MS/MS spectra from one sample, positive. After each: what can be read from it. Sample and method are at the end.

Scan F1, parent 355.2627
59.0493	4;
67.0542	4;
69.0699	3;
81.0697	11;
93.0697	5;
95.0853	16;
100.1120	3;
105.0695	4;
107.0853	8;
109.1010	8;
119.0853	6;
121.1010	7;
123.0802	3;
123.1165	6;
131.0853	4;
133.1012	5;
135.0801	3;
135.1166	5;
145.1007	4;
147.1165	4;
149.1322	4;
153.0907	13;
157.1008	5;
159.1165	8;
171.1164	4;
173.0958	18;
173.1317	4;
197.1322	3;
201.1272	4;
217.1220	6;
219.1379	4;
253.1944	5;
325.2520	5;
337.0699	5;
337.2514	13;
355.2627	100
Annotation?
The ion is C24H35O2+. Estimated probability 0.97. Retention 5.0 min.
Peaks: 355.2627: C24H35O2+ (precursor); 337.2514: C24H33O+ (loss of H2O); 325.2520: C23H33O+ (loss of CH2O); 253.1944: C19H25+; 219.1379: C14H19O2+; 217.1220: C14H17O2+; 201.1272: C14H17O+; 197.1322: C15H17+; 173.1317: C13H17+; 173.0958: C12H13O+; 171.1164: C13H15+; 159.1165: C12H15+; 157.1008: C12H13+; 153.0907: C9H13O2+; 149.1322: C11H17+; 147.1165: C11H15+; 145.1007: C11H13+; 135.1166: C10H15+; 135.0801: C9H11O+; 133.1012: C10H13+; 131.0853: C10H11+; 123.1165: C9H15+; 123.0802: C8H11O+; 119.0853: C9H11+; 109.1010: C8H13+; 107.0853: C8H11+; 105.0695: C8H9+; 95.0853: C7H11+; 93.0697: C7H9+; 81.0697: C6H9+; 69.0699: C5H9+; 67.0542: C5H7+; 59.0493: C3H7O+

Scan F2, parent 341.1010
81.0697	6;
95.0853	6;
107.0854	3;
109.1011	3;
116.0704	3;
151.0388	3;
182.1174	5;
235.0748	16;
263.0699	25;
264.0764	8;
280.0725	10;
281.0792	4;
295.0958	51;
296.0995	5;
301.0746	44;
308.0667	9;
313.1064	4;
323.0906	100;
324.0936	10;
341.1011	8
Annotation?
C19H17O6+; most likely C19H16O6 as [M+H]+. No structure assigned. Estimated probability 0.93. Retention 5.0 min.
Peaks: 341.1011: C19H17O6+ (precursor); 323.0906: C19H15O5+ (loss of H2O); 295.0958: C18H15O4+ (loss of CH2O2); 263.0699: C17H11O3+ (loss of C2H6O3); 235.0748: C16H11O2+; 95.0853: C7H11+; 81.0697: C6H9+

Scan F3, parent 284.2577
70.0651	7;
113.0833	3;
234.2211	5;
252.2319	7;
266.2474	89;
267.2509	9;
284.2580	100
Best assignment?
C17H34NO2+; most likely C17H33NO2 as [M+H]+. No structure assigned. Estimated probability 0.93. Retention 5.0 min.
Peaks: 284.2580: C17H34NO2+ (precursor); 266.2474: C17H32NO+ (loss of H2O); 252.2319: C16H30NO+ (loss of CH4O); 234.2211: C16H28N+ (loss of CH6O2); 70.0651: C4H8N+

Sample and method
Source: Alternaria
MS platform: Q Exactive
Sample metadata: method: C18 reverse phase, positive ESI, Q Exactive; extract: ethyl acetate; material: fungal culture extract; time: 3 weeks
Data set: Chemical and Genetic Fungal Diversity
Repository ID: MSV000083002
